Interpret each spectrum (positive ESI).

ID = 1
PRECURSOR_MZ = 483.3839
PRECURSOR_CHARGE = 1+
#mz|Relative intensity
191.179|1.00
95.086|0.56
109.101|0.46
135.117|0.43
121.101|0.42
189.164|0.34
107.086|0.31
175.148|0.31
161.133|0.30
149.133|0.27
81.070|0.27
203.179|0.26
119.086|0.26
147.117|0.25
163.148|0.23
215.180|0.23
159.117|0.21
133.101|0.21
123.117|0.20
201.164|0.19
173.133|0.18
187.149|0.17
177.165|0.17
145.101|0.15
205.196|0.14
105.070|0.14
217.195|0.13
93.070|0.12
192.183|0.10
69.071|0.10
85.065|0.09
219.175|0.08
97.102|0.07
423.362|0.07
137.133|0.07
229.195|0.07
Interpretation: Peaks explained: 191.179 C14H23+, 189.164 C14H21+, 175.148 C13H19+, 109.101 C8H13+, 107.086 C8H11+, 95.086 C7H11+. C32H50O3, [M+H]+: C=C(C)C1CCC2(COC(C)=O)CCC3(C)C(CCC4C5(C)CCC(=O)C(C)(C)C5CCC43C)C12 or an isomer (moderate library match). Class: Prenol lipids. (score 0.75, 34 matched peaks). It comes off at 462 s.

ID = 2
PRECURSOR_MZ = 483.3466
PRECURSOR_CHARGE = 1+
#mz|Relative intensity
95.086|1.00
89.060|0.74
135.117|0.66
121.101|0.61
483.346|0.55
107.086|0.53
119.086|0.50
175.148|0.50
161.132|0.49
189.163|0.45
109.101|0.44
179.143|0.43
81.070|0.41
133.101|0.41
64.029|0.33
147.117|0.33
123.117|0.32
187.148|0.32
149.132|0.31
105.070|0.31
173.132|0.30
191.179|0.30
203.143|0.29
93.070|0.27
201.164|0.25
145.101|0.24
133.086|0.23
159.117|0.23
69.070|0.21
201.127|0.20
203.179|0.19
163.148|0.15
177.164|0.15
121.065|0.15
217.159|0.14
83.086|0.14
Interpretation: Fragments: 107.086 C8H11+, 95.086 C7H11+. Level 3: C31H46O4 | [M+H]+ | COC(=O)C1(C)CCC2(C)CCC3(C)C(=CC(=O)C4C5(C)CCC(=O)C(C)(C)C5CCC43C)C2C1 or isomer The spectrum does not separate it from COC(=O)C1(C)CCC2(C)CCC3(C)C(=C2C1)CC(=O)C1C2(C)CCC(=O)C(C)(C)C2CCC13C. Compound class: Prenol lipids. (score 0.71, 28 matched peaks). It comes off at 430 s.

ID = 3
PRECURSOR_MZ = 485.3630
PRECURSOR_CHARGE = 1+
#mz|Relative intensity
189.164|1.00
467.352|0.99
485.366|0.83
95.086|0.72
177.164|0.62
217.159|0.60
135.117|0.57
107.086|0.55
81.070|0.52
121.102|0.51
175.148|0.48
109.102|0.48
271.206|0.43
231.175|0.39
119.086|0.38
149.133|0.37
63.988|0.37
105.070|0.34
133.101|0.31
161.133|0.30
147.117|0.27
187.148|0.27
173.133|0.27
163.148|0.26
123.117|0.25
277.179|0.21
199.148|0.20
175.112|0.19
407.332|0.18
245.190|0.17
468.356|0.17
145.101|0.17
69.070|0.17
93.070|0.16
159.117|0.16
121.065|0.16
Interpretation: Level 3: C31H48O4 | [M+H]+ | COC(=O)C1(C)CCC2(C)CCC3(C)C(=C2C1)CC(=O)C1C2(C)CCC(O)C(C)(C)C2CCC13C or isomer The spectrum does not separate it from Methyl glycyrrhetinate (COC(=O)C1(C)CCC2(C)CCC3(C)C(=CC(=O)C4C5(C)CCC(O)C(C)(C)C5CCC43C)C2C1). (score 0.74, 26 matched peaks). It comes off at 415 s.

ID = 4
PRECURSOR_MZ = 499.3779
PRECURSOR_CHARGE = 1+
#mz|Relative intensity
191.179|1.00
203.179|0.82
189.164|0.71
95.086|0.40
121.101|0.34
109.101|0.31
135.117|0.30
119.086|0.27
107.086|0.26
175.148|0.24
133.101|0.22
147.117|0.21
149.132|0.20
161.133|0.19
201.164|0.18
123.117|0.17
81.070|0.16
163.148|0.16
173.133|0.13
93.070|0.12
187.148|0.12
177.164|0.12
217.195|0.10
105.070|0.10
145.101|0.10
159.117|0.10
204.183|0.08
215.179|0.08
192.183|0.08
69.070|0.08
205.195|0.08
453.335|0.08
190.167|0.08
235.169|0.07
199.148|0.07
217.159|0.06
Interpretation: C32H50O4, [M+H]+: Ursolic acid 3-acetate or an isomer (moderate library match). CC(=O)OC1CCC2(C)C(CCC3(C)C2CC=C2C4C(C)C(C)CCC4(C(=O)O)CCC23C)C1(C)C The isomer Oleanolic acid 3-acetate (CC(=O)OC1CCC2(C)C(CCC3(C)C2CC=C2C4CC(C)(C)CCC4(C(=O)O)CCC23C)C1(C)C) fits about as well. Compound class: Lipids and lipid-like molecules > Prenol lipids. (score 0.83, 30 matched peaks). It comes off at 388 s.

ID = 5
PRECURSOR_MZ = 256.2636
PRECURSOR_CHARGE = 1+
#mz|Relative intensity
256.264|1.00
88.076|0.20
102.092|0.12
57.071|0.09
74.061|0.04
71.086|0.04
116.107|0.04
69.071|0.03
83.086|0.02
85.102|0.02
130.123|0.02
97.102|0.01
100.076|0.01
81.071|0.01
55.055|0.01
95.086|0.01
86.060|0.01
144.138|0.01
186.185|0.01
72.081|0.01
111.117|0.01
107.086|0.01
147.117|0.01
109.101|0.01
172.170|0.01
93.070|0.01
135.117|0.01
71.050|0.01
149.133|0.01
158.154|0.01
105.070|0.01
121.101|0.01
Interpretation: Assigned ions: 102.092 C5H12NO+, 88.076 C4H10NO+. Putatively Palmitamide (C16H33NO, [M+H]+): CCCCCCCCCCCCCCCC(N)=O In shorthand, FA 16:0 amide. The spectrum does not place double bonds or branches. (Fatty Acyls). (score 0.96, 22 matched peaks). It comes off at 427 s.

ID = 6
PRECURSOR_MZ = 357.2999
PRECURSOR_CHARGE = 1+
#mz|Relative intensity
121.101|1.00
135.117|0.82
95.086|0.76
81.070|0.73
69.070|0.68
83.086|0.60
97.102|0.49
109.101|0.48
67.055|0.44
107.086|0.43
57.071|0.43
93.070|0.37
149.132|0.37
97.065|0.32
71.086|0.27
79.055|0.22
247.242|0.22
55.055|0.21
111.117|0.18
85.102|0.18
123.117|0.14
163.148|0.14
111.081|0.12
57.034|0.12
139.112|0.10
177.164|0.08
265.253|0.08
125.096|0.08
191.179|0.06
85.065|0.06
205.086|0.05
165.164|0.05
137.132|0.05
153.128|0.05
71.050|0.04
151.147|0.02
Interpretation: Main product ions: 95.086 C7H11+, 81.070 C6H9+, 69.070 C5H9+. [M+H]+ of MG 18:1, C21H40O4; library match, given at the level the spectrum supports. Compound class: monoacylglycerol. It comes off at 450 s.

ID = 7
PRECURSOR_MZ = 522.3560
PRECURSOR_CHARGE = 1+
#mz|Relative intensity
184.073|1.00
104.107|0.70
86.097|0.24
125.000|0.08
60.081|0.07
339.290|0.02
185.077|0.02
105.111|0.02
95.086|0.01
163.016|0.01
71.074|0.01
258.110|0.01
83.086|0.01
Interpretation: Fragments: 184.073 C5H15NO4P+, 104.107 C5H14NO+. Fragments are those of a lysophosphatidylcholine. Mass fits LPC 18:1, C26H52NO7P, as [M+H]+. It comes off at 372 s.

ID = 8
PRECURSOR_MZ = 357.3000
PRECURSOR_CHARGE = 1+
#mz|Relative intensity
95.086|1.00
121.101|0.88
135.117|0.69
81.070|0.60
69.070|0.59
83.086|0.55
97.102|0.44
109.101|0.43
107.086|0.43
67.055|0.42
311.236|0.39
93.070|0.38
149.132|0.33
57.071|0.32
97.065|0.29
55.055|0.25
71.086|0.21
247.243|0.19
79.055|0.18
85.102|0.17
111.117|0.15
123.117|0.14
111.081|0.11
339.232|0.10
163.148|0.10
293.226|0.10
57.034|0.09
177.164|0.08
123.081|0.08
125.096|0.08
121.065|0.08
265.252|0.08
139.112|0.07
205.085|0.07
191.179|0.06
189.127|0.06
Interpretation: Assigned ions: 95.086 C7H11+, 81.070 C6H9+. [M+H]+ of MG 18:1, C21H40O4; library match, given at the level the spectrum supports. Double-bond position and branching are not determined. Belongs to monoacylglycerol. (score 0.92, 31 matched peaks). It comes off at 368 s.

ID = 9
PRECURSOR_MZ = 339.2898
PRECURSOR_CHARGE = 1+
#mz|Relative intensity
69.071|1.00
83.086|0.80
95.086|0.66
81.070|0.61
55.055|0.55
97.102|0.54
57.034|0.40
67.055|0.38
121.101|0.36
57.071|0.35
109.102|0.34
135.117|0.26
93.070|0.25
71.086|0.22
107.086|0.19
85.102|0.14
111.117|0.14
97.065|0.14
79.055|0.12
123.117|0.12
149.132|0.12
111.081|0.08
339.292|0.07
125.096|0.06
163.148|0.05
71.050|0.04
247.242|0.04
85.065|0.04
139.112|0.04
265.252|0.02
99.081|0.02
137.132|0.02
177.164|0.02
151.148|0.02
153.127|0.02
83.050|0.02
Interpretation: Peaks explained: 95.086 C7H11+, 83.086 C6H11+, 69.071 C5H9+. [M+H-H2O]+ of MG 18:1, C21H40O4; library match, given at the level the spectrum supports. The chain is known only by its carbons and double bonds. Compound class: monoacylglycerol. It comes off at 451 s.

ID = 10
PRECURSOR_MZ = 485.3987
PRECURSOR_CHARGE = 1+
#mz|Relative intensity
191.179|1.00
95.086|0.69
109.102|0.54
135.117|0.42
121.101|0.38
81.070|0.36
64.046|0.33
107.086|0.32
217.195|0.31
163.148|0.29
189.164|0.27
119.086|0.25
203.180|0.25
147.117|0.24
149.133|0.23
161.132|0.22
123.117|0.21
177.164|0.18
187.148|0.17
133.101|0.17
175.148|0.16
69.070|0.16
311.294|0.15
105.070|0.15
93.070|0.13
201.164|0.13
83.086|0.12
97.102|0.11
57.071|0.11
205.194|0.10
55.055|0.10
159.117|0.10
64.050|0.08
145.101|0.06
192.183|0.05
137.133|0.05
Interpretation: [M+H]+, C32H52O3, CC(=O)OC1CCC2(C)C(CCC3(C)C2CCC2C4C5OCC4(CCC5(C)C)CCC23C)C1(C)C, 4,5,9,9,13,20,20-heptamethyl-24-oxahexacyclo[17.3.2.0<1,18>.0<4,17>.0<5,14>.0< 8,13>]tetracos-10-yl acetate [level 2]. (Prenol lipids). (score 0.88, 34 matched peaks). It comes off at 401 s.

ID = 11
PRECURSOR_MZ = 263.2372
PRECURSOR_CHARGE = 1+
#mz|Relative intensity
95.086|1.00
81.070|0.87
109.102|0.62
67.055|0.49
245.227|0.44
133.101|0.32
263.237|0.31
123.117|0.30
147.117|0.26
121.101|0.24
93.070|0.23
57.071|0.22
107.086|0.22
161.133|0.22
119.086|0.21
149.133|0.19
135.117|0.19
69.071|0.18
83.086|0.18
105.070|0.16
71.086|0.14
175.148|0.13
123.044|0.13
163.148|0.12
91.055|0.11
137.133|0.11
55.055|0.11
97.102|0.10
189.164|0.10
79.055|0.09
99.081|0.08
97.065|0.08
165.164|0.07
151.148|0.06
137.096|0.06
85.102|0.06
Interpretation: Losses: H2O (water) to 245.227. [M+H]+, C18H30O, c1c(C(C)(C)C)cc(C(C)(C)C)c(O)c1C(C)(C)C, 2,4,6-Tri-tert-butylphenol [level 2]. Compound class: Benzene and substituted derivatives. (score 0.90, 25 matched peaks). It comes off at 441 s.

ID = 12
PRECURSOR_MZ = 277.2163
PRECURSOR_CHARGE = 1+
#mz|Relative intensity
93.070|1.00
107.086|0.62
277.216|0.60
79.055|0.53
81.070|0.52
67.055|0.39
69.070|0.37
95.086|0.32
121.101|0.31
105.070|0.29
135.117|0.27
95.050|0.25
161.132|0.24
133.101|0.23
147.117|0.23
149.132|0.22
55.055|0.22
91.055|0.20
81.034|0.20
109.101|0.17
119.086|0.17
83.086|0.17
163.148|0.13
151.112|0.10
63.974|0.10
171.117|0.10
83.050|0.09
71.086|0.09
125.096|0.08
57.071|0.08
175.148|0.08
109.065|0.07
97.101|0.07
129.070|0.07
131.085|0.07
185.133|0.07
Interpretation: Main product ions: 107.086 C8H11+, 93.070 C7H9+. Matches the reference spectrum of FA 18:4: C18H28O2, ion [M+H]+. Compound class: fatty acid. It comes off at 363 s.

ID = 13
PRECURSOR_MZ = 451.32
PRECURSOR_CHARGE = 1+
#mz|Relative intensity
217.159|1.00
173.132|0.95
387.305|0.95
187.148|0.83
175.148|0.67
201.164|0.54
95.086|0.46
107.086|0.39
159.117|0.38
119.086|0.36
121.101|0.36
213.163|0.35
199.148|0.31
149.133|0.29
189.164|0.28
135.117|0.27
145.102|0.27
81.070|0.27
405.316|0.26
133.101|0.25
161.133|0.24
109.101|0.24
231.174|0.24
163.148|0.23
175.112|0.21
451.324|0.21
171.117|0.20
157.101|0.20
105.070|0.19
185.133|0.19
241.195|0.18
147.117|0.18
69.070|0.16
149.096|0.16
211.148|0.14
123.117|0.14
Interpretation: Fragment formulas: 387.305 C29H39+, 217.159 C15H21O+, 187.148 C14H19+, 173.132 C13H17+. [M+H]+ of C30H42O3. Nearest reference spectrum Dysolenticin B, CC(C)=CC1C=C(C2CCC3(C)C4=CCC5C(C)(C)C(=O)CCC5(C)C4CCC23C)C(=O)O1; the fit is partial, so an isomer is as likely. (Lipids and lipid-like molecules / Prenol lipids). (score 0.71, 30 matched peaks). It comes off at 429 s.

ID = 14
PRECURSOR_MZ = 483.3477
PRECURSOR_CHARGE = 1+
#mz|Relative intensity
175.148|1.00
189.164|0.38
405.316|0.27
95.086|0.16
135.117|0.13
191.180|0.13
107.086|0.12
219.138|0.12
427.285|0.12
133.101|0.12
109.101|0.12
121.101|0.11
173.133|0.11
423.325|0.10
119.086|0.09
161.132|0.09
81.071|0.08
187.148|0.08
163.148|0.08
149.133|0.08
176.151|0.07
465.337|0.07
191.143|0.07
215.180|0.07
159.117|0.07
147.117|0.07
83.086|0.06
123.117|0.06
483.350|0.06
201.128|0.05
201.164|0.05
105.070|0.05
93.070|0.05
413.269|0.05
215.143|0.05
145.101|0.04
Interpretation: Assigned ions: 405.316 C29H41O+, 189.164 C14H21+, 175.148 C13H19+. Level 3: C31H46O4 | [M+H]+ | COC(=O)C1(C)CCC2(C)CCC3(C)C(=CC(=O)C4C5(C)CCC(=O)C(C)(C)C5CCC43C)C2C1 or isomer Ambiguous: COC(=O)C1(C)CCC2(C)CCC3(C)C(=C2C1)CC(=O)C1C2(C)CCC(=O)C(C)(C)C2CCC13C fits too. Belongs to Lipids and lipid-like molecules > Prenol lipids. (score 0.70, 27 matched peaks). It comes off at 467 s.

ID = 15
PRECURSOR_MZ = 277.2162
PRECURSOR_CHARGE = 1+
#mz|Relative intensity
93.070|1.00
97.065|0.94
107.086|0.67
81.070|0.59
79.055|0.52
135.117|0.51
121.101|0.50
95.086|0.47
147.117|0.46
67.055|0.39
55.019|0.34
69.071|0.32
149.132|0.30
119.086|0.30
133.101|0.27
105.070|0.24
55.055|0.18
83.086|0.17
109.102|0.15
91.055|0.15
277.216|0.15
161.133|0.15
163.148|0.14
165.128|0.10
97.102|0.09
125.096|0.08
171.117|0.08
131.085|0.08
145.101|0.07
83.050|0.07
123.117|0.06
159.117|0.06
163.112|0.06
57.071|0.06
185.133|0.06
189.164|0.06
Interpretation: Assigned ions: 107.086 C8H11+, 97.065 C6H9O+, 95.086 C7H11+, 93.070 C7H9+, 81.070 C6H9+, 79.055 C6H7+. [M+H-H2O]+ of FA 18:3;O, C18H30O3; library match, given at the level the spectrum supports. (fatty acid). It comes off at 394 s.

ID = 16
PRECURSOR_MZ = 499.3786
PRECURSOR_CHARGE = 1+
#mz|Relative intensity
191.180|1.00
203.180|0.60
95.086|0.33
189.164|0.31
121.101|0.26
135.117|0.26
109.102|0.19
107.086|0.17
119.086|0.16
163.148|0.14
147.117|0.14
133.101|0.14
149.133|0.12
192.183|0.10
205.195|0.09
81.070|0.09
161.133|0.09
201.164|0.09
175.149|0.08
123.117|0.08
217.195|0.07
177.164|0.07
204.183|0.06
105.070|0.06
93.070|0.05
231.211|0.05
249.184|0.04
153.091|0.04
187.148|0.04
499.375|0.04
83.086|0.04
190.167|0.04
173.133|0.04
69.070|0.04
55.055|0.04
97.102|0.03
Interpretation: Fragment formulas: 203.180 C15H23+, 191.180 C14H23+, 95.086 C7H11+. Putatively Ursolic acid 3-acetate (C32H50O4, [M+H]+): CC(=O)OC1CCC2(C)C(CCC3(C)C2CC=C2C4C(C)C(C)CCC4(C(=O)O)CCC23C)C1(C)C Could also be Oleanolic acid 3-acetate (CC(=O)OC1CCC2(C)C(CCC3(C)C2CC=C2C4CC(C)(C)CCC4(C(=O)O)CCC23C)C1(C)C). Belongs to Lipids and lipid-like molecules > Prenol lipids. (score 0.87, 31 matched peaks). It comes off at 464 s.

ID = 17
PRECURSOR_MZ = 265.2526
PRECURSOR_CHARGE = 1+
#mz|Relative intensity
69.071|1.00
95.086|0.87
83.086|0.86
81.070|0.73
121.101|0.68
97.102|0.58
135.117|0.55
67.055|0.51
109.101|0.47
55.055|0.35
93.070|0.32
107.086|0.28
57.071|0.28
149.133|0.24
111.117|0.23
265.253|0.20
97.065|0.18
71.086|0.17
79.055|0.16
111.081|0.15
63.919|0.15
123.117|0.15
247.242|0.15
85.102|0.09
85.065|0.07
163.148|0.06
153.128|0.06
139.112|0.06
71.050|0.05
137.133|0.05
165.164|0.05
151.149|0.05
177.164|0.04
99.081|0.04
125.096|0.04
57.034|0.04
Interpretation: Assigned ions: 95.086 C7H11+, 69.071 C5H9+. Lipid FA 18:1 (C18H34O2, [M+H-H2O]+), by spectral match. Class: fatty acid. It comes off at 451 s.

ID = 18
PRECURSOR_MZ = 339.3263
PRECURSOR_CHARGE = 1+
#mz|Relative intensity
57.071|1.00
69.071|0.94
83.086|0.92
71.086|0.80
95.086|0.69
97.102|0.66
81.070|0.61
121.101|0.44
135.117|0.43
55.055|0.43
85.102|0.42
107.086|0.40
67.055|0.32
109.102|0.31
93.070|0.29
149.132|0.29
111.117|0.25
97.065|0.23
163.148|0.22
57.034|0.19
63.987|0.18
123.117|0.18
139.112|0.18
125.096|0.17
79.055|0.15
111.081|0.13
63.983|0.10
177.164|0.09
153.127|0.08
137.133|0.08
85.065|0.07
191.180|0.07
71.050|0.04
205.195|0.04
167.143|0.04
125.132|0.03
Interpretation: Assigned ions: 97.102 C7H13+, 95.086 C7H11+, 83.086 C6H11+, 71.086 C5H11+, 69.071 C5H9+, 57.071 C4H9+. FA 22:1, C22H42O2, [M+H]+ (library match). Belongs to fatty acid. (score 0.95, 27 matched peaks). It comes off at 454 s.

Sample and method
Species: Euphorbiaceae
Instrument: Q-Exactive Plus
Preparation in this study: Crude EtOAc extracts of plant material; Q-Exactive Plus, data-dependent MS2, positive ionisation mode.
Sample: material: plant crude extract; method: Q-Exactive Plus, ddMS2, positive mode; setting: New Caledonia; extract: ethyl acetate
Project: New Caledonian Euphorbiaceae part1
MassIVE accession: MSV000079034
